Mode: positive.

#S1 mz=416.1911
89.060 ... 21 = C4H9O2+
99.044 ... 6 = C5H7O2+
101.023 ... 3
105.033 ... 8 = C7H5O+
145.050 ... 5 = C6H9O4+
149.060 ... 100 = C9H9O2+
150.063 ... 10
189.076 ... 6 = C8H13O5+
193.086 ... 10 = C11H13O3+
194.089 ... 1
211.096 ... 1
233.102 ... 7 = C10H17O6+
293.101 ... 4
337.128 ... 2
Best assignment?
C19H30NO9+; most likely C19H26O9 as [M+NH4]+. No structure assigned. Estimated probability 0.99. Eluted at 2.9 min.
Possible structures for C19H26O9 [M+NH4]+ (probability): O=C(CCC(=O)OCCOCCOC(=O)c1ccccc1)OCCOCCO (in silico), p=21%; none of these, p=79%

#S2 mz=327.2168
59.050 ... 69 = C3H7O+
71.049 ... 20 = C4H7O+
71.086 ... 26 = C5H11+
79.054 ... 19 = C6H7+
81.070 ... 32 = C6H9+
88.076 ... 28
89.060 ... 51
93.070 ... 38 = C7H9+
95.086 ... 34 = C7H11+
97.101 ... 17 = C7H13+
99.044 ... 38 = C5H7O2+
99.080 ... 32 = C6H11O+
105.034 ... 27 = C7H5O+
107.086 ... 38 = C8H11+
109.065 ... 20 = C7H9O+
109.101 ... 21 = C8H13+
111.081 ... 19 = C7H11O+
119.086 ... 18 = C9H11+
121.101 ... 21 = C9H13+
123.081 ... 29 = C8H11O+
125.096 ... 37 = C8H13O+
133.086 ... 31
135.080 ... 25 = C9H11O+
137.096 ... 22 = C9H13O+
139.112 ... 22 = C9H15O+
149.060 ... 100 = C9H9O2+
149.096 ... 19 = C10H13O+
151.112 ... 29 = C10H15O+
153.091 ... 28 = C9H13O2+
155.107 ... 22 = C9H15O2+
205.122 ... 34
223.133 ... 37 = C13H19O3+
273.185 ... 23 = C18H25O2+ (loss of 3 H2O)
291.194 ... 54 = C18H27O3+ (loss of 2 H2O)
293.175 ... 18 = C17H25O4+ (loss of CH6O)
309.206 ... 21 = C18H29O4+ (loss of H2O)
Which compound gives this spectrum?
Best ion formula, uncertain: C18H31O5+. Estimated probability 0.63. Eluted at 3.0 min.

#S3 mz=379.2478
59.050 ... 35 = C3H7O+
69.034 ... 25 = C4H5O+
69.070 ... 29 = C5H9+
71.050 ... 31 = C4H7O+
81.070 ... 46 = C6H9+
85.065 ... 31 = C5H9O+
93.070 ... 54 = C7H9+
95.049 ... 33 = C6H7O+
95.086 ... 66 = C7H11+
99.044 ... 68 = C5H7O2+
99.080 ... 31 = C6H11O+
105.033 ... 47 = C7H5O+
107.086 ... 53 = C8H11+
109.065 ... 33 = C7H9O+
109.101 ... 42 = C8H13+
111.080 ... 33 = C7H11O+
119.086 ... 34 = C9H11+
121.101 ... 37 = C9H13+
123.080 ... 35 = C8H11O+
125.096 ... 70 = C8H13O+
127.075 ... 34 = C7H11O2+
127.112 ... 25 = C8H15O+
133.101 ... 35 = C10H13+
135.080 ... 39 = C9H11O+
140.068 ... 36
145.101 ... 33 = C11H13+
149.060 ... 90 = C9H9O2+
149.096 ... 40 = C10H13O+
151.075 ... 27 = C9H11O2+
153.091 ... 84 = C9H13O2+
165.091 ... 28 = C10H13O2+
195.102 ... 34 = C11H15O3+
209.117 ... 45 = C12H17O3+
213.112 ... 55 = C11H17O4+
245.117 ... 63
379.248 ... 100 = precursor
Identity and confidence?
Best ion formula, uncertain: C22H35O5+. Estimated probability 0.81. Eluted at 2.9 min.

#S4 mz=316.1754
60.045 ... 25 = C2H6NO+
69.070 ... 3
81.070 ... 7 = C6H9+
83.086 ... 3
86.097 ... 3
88.039 ... 7 = C3H6NO2+
93.070 ... 4 = C7H9+
95.086 ... 7 = C7H11+
105.034 ... 19 = C7H5O+
105.070 ... 3
106.050 ... 53 = C3H8NO3+
107.086 ... 5 = C8H11+
109.065 ... 4 = C7H9O+
109.101 ... 4
121.101 ... 3
123.080 ... 4
133.101 ... 7 = C10H13+
137.060 ... 3
137.096 ... 3
147.117 ... 9 = C11H15+
149.060 ... 100 = C9H9O2+
150.063 ... 16
151.112 ... 3
165.127 ... 4
175.112 ... 3
193.122 ... 9 = C12H17O2+
196.097 ... 6 = C10H14NO3+
212.201 ... 18
213.204 ... 3
234.149 ... 3
235.169 ... 8
252.160 ... 7 = C14H22NO3+ (loss of CH2O2 + H2O)
263.165 ... 3
280.153 ... 5 = C15H22NO4+ (loss of 2 H2O)
281.176 ... 5
298.164 ... 5 = C15H24NO5+ (loss of H2O)
Annotation?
C15H26NO6+; most likely C15H25NO6 as [M+H]+. No structure assigned. Class: Carboxylic acids and derivatives. Estimated probability 0.94. Eluted at 2.9 min.

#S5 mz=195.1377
55.055 ... 12 = C4H7+
67.055 ... 63 = C5H7+
69.070 ... 21 = C5H9+
71.049 ... 7 = C4H7O+
73.029 ... 7 = C3H5O2+
79.054 ... 27 = C6H7+
81.034 ... 10 = C5H5O+
81.070 ... 100 = C6H9+
82.073 ... 6
83.049 ... 10 = C5H7O+
83.086 ... 18 = C6H11+
85.065 ... 6 = C5H9O+
89.060 ... 24
91.054 ... 28 = C7H7+
93.070 ... 70 = C7H9+
95.049 ... 7 = C6H7O+
95.086 ... 33 = C7H11+
97.065 ... 14 = C6H9O+ (loss of C6H10O)
105.070 ... 9 = C8H9+ (loss of C4H10O2)
107.086 ... 34 = C8H11+ (loss of C4H8O2)
109.101 ... 6 = C8H13+ (loss of C4H6O2)
111.080 ... 7 = C7H11O+ (loss of C5H8O)
113.964 ... 8
117.070 ... 14 = C9H9+ (loss of C3H10O2)
121.065 ... 6 = C8H9O+ (loss of C4H10O)
121.101 ... 16 = C9H13+ (loss of C3H6O2)
123.117 ... 6 = C9H15+ (loss of C3H4O2)
131.086 ... 16 = C10H11+ (loss of C2H8O2)
133.101 ... 37 = C10H13+ (loss of C2H6O2)
135.044 ... 7
135.081 ... 5 = C9H11O+ (loss of C3H8O)
135.117 ... 42 = C10H15+ (loss of C2H4O2)
149.133 ... 33 = C11H17+ (loss of CH2O2)
159.117 ... 26 = C12H15+ (loss of 2 H2O)
177.127 ... 18 = C12H17O+ (loss of H2O)
195.138 ... 31 = precursor
Best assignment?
Ion formula C12H19O2+; adduct and structure open. Estimated probability 1.00. Eluted at 3.0 min.

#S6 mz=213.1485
55.055 ... 11 = C4H7+
56.965 ... 12
57.034 ... 6 = C3H5O+
67.055 ... 66 = C5H7+
69.070 ... 22 = C5H9+
71.049 ... 9 = C4H7O+
79.054 ... 25 = C6H7+
81.070 ... 100 = C6H9+
82.073 ... 7
83.049 ... 8 = C5H7O+
83.086 ... 29 = C6H11+
85.065 ... 7 = C5H9O+
91.054 ... 18 = C7H7+
93.070 ... 65 = C7H9+
95.086 ... 33 = C7H11+
97.065 ... 17 = C6H9O+
105.070 ... 6 = C8H9+
106.037 ... 7
107.086 ... 37 = C8H11+
109.101 ... 10 = C8H13+
111.080 ... 12 = C7H11O+
117.070 ... 14 = C9H9+ (loss of C3H12O3)
121.101 ... 21 = C9H13+ (loss of C3H8O3)
123.117 ... 8 = C9H15+ (loss of C3H6O3)
131.085 ... 12 = C10H11+ (loss of C2H10O3)
133.017 ... 10
133.101 ... 25 = C10H13+ (loss of C2H8O3)
135.117 ... 28 = C10H15+ (loss of C2H6O3)
149.133 ... 52 = C11H17+ (loss of CH2O2 + H2O)
150.063 ... 13
150.136 ... 7
151.028 ... 8
159.117 ... 28 = C12H15+ (loss of 3 H2O)
177.127 ... 13 = C12H17O+ (loss of 2 H2O)
191.059 ... 8
195.138 ... 15 = C12H19O2+ (loss of H2O)
Annotation?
Ion formula C12H21O3+; adduct and structure open. Estimated probability 1.00. Eluted at 3.0 min.

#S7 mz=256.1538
59.050 ... 5 = C3H7O+
105.033 ... 43 = C7H5O+
106.037 ... 4
163.075 ... 100 = C10H11O2+ (loss of C3H11NO2)
164.079 ... 12
191.059 ... 2
239.127 ... 1
What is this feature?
C13H22NO4+; most likely C13H18O4 as [M+NH4]+. No structure assigned. Estimated probability 0.99. Eluted at 3.0 min.
Possible structures for C13H18O4 [M+NH4]+ (probability): 1-(1-hydroxypropan-2-yloxy)propan-2-yl benzoate, CC(CO)OCC(C)OC(=O)c1ccccc1, p=13%; 1-(2-hydroxypropoxy)propan-2-yl benzoate, CC(O)COCC(C)OC(=O)c1ccccc1, p=10%; 2-(2-hydroxypropoxy)propyl benzoate, CC(O)COC(C)COC(=O)c1ccccc1, p=8%; 2-(1-hydroxypropan-2-yloxy)propyl benzoate, CC(CO)OC(C)COC(=O)c1ccccc1, p=5%; none of these, p=64%

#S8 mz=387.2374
55.055 ... 35 = C4H7+
67.055 ... 13 = C5H7+
69.034 ... 8 = C4H5O+
69.070 ... 10 = C5H9+
79.054 ... 22 = C6H7+
81.070 ... 14 = C6H9+
83.049 ... 5 = C5H7O+
83.086 ... 29 = C6H11+
93.070 ... 6 = C7H9+
95.085 ... 4
97.101 ... 84 = C7H13+
98.104 ... 6
99.044 ... 8 = C5H7O2+
107.085 ... 30 = C8H11+
109.101 ... 4
111.080 ... 5 = C7H11O+
123.080 ... 5 = C8H11O+
125.096 ... 100 = C8H13O+
126.099 ... 7
135.080 ... 7 = C9H11O+
143.107 ... 13 = C8H15O2+
153.091 ... 10 = C9H13O2+
171.102 ... 14 = C9H15O3+
183.102 ... 5 = C10H15O3+
189.112 ... 54 = C9H17O4+
190.115 ... 4
199.133 ... 7 = C11H19O3+
209.117 ... 4
227.128 ... 13 = C12H19O4+
245.138 ... 6 = C12H21O5+
315.196 ... 4
333.206 ... 8 = C20H29O4+ (loss of 3 H2O)
351.217 ... 15 = C20H31O5+ (loss of 2 H2O)
352.220 ... 5
369.228 ... 6 = C20H33O6+ (loss of H2O)
387.237 ... 34 = precursor
Which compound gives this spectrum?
Ion formula C20H35O7+; adduct and structure open. Estimated probability 1.00. Eluted at 3.0 min.

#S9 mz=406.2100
57.034 ... 3
67.055 ... 4
71.049 ... 3
79.054 ... 8 = C6H7+
81.070 ... 5 = C6H9+
91.054 ... 8 = C7H7+
93.070 ... 5 = C7H9+
95.049 ... 21 = C6H7O+
95.086 ... 5 = C7H11+
99.044 ... 3
105.070 ... 15 = C8H9+
107.086 ... 32 = C8H11+
108.089 ... 3
109.065 ... 3
109.101 ... 3
111.080 ... 2
121.065 ... 4
121.101 ... 6 = C9H13+
123.080 ... 3
125.096 ... 4 = C8H13O+
127.075 ... 3
131.085 ... 94 = C10H11+
132.089 ... 11
149.058 ... 3
149.096 ... 100 = C10H13O+
150.100 ... 12
165.090 ... 2
167.107 ... 3
209.117 ... 15 = C12H17O3+
210.121 ... 3
213.112 ... 3
227.127 ... 2
249.109 ... 3
269.138 ... 24 = C14H21O5+
270.141 ... 4
371.205 ... 3
Identity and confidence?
C18H32NO9+; most likely C18H28O9 as [M+NH4]+. No structure assigned. Estimated probability 0.99. Eluted at 2.9 min.

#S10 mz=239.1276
59.050 ... 4
91.054 ... 1
95.049 ... 1
105.033 ... 100 = C7H5O+
106.037 ... 8
163.075 ... 86 = C10H11O2+ (loss of C3H8O2)
164.079 ... 10
What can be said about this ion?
C13H19O4+; most likely C13H18O4 as [M+H]+. No structure assigned. Class: Benzene and substituted derivatives. Estimated probability 0.97. Eluted at 2.9 min.

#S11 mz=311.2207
69.034 ... 16 = C4H5O+
71.049 ... 37 = C4H7O+
81.070 ... 21 = C6H9+
85.029 ... 25 = C4H5O2+
85.065 ... 29 = C5H9O+
93.070 ... 25 = C7H9+
95.086 ... 25 = C7H11+
99.044 ... 35 = C5H7O2+
99.080 ... 27 = C6H11O+
105.070 ... 35 = C8H9+
107.086 ... 57 = C8H11+
109.101 ... 33 = C8H13+
119.086 ... 21 = C9H11+
121.101 ... 20 = C9H13+
123.080 ... 41 = C8H11O+
125.096 ... 100 = C8H13O+
127.075 ... 20 = C7H11O2+
127.112 ... 55 = C8H15O+
133.101 ... 25 = C10H13+
135.080 ... 16 = C9H11O+
135.117 ... 17 = C10H15+
137.096 ... 15 = C9H13O+
147.117 ... 20 = C11H15+
149.060 ... 48 = C9H9O2+
149.096 ... 22 = C10H13O+
151.112 ... 21 = C10H15O+
155.107 ... 45 = C9H15O2+
165.127 ... 22 = C11H17O+
169.122 ... 40 = C10H17O2+
171.116 ... 15 = C13H15+
175.148 ... 37 = C13H19+
189.127 ... 38
193.159 ... 59 = C13H21O+
211.169 ... 53 = C13H23O2+
275.200 ... 33 = C18H27O2+ (loss of 2 H2O)
293.210 ... 37 = C18H29O3+ (loss of H2O)
Which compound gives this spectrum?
Ion formula C18H31O4+; adduct and structure open. Estimated probability 1.00. Eluted at 2.8 min.

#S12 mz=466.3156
71.049 ... 12
76.040 ... 40 = C2H6NO2+
81.070 ... 15 = C6H9+
85.065 ... 10 = C5H9O+
89.060 ... 11
93.070 ... 16 = C7H9+
95.086 ... 17 = C7H11+
99.044 ... 22
107.086 ... 18 = C8H11+
109.065 ... 10
109.101 ... 14 = C8H13+
123.042 ... 26
123.080 ... 10
125.096 ... 18
133.101 ... 17 = C10H13+
145.102 ... 14 = C11H13+
147.117 ... 14 = C11H15+
158.081 ... 23 = C7H12NO3+
159.117 ... 14 = C12H15+
163.074 ... 11
199.148 ... 13 = C15H19+
209.133 ... 32 = C16H17+
213.164 ... 17 = C16H21+
227.145 ... 23
227.179 ... 16 = C17H23+
249.110 ... 10
251.125 ... 31
319.241 ... 39 = C24H31+
320.245 ... 12
325.162 ... 10
337.252 ... 79 = C24H33O+
338.256 ... 15
351.178 ... 19
412.285 ... 100 = C26H38NO3+ (loss of 3 H2O)
413.289 ... 31
430.297 ... 19 = C26H40NO4+ (loss of 2 H2O)
What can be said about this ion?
Formula C26H43NO6, ion [M+H]+. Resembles glycocholic acid (CC(CCC(=O)NCC(=O)O)C1CCC2C3C(O)CC4CC(O)CCC4(C)C3CC(O)C12C) but not peak for peak; possibly an isomer. Compound class: Lipids and lipid-like molecules / Steroids and steroid derivatives. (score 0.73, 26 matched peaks). Eluted at 3.0 min.

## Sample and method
Organism or sample type: Homo sapiens
Instrument: Q Exactive
Time: day 14
Extract: ethanol-water (9:1)
Method: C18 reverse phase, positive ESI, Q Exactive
Material: oral cavity swab
